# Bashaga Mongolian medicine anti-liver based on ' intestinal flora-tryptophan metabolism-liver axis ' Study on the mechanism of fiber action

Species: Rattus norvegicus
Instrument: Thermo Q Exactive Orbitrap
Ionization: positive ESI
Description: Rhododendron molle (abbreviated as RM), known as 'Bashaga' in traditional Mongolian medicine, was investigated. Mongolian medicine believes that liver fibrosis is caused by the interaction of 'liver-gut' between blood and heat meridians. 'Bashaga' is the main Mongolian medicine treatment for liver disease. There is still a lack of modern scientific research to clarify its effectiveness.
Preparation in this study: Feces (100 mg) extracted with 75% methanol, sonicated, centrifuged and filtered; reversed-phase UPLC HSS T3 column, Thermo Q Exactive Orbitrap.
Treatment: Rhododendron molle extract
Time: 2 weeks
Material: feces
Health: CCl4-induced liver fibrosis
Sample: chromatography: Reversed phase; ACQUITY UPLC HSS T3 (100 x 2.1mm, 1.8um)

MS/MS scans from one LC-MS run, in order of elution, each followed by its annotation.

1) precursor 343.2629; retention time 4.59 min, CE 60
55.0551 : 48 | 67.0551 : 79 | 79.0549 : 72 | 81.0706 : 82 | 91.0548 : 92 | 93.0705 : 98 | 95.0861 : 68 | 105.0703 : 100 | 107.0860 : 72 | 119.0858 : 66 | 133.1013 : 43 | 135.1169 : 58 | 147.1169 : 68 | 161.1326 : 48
Composition C23H35O2+; not identified further. Likely class: Fatty Acyls.
Annotated peaks: m/z 161.1326 C12H17+; m/z 147.1169 C11H15+; m/z 135.1169 C10H15+; m/z 133.1013 C10H13+; m/z 119.0858 C9H11+; m/z 107.0860 C8H11+; m/z 105.0703 C8H9+; m/z 95.0861 C7H11+; m/z 93.0705 C7H9+; m/z 91.0548 C7H7+; m/z 81.0706 C6H9+; m/z 79.0549 C6H7+; m/z 67.0551 C5H7+; m/z 55.0551 C4H7+

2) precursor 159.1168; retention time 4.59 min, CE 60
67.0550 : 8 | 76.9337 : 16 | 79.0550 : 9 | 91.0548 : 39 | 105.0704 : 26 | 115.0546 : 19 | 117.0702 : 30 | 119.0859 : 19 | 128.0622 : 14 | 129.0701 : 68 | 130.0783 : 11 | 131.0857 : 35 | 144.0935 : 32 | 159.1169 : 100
Composition C12H15+; not identified further.
Annotated peaks: m/z 159.1169 precursor; m/z 144.0935 C11H12+•; m/z 131.0857 C10H11+ loss of C2H4; m/z 130.0783 C10H10+•; m/z 129.0701 C10H9+ loss of C2H6; m/z 119.0859 C9H11+ loss of C3H4; m/z 117.0702 C9H9+ loss of C3H6; m/z 115.0546 C9H7+ loss of C3H8; m/z 105.0704 C8H9+ loss of C4H6; m/z 91.0548 C7H7+ loss of C5H8; m/z 79.0550 C6H7+ loss of C6H8; m/z 67.0550 C5H7+ loss of C7H8

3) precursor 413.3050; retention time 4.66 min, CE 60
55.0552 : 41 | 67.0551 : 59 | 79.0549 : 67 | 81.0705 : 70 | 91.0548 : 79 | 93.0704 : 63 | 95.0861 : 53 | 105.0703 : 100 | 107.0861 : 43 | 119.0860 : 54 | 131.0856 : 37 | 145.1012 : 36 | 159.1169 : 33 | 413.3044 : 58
No confident match or formula.

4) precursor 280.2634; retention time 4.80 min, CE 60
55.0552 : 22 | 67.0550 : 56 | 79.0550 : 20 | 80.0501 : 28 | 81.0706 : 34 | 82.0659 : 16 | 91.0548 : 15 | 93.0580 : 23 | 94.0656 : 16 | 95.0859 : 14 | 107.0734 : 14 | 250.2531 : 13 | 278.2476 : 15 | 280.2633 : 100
Composition C18H34NO+; not identified further.
Annotated peaks: m/z 280.2633 precursor; m/z 250.2531 C17H32N+ loss of CH2O; m/z 107.0734 C7H9N+•; m/z 95.0859 C7H11+; m/z 94.0656 C6H8N+; m/z 93.0580 C6H7N+•; m/z 91.0548 C7H7+; m/z 82.0659 C5H8N+; m/z 81.0706 C6H9+; m/z 80.0501 C5H6N+; m/z 79.0550 C6H7+; m/z 67.0550 C5H7+; m/z 55.0552 C4H7+

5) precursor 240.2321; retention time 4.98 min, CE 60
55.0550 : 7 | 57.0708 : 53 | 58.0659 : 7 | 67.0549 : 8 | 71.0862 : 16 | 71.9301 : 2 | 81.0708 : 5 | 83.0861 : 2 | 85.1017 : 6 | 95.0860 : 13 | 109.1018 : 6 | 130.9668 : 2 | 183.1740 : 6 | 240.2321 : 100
Composition C15H30NO+; not identified further.
Possible structures for C15H31NO2 [M+H-H2O]+ (probability): Lauric isopropanolamide, CCCCCCCCCCCC(=O)NCC(C)O (0.15); N-(3-hydroxypropyl)dodecanamide, CCCCCCCCCCCC(=O)NCCCO (0.08); none of these (0.77)
Annotated peaks: m/z 240.2321 precursor; m/z 109.1018 C8H13+; m/z 95.0860 C7H11+; m/z 85.1017 C6H13+; m/z 83.0861 C6H11+; m/z 81.0708 C6H9+; m/z 71.0862 C5H11+; m/z 67.0549 C5H7+; m/z 58.0659 C3H8N+; m/z 57.0708 C4H9+; m/z 55.0550 C4H7+
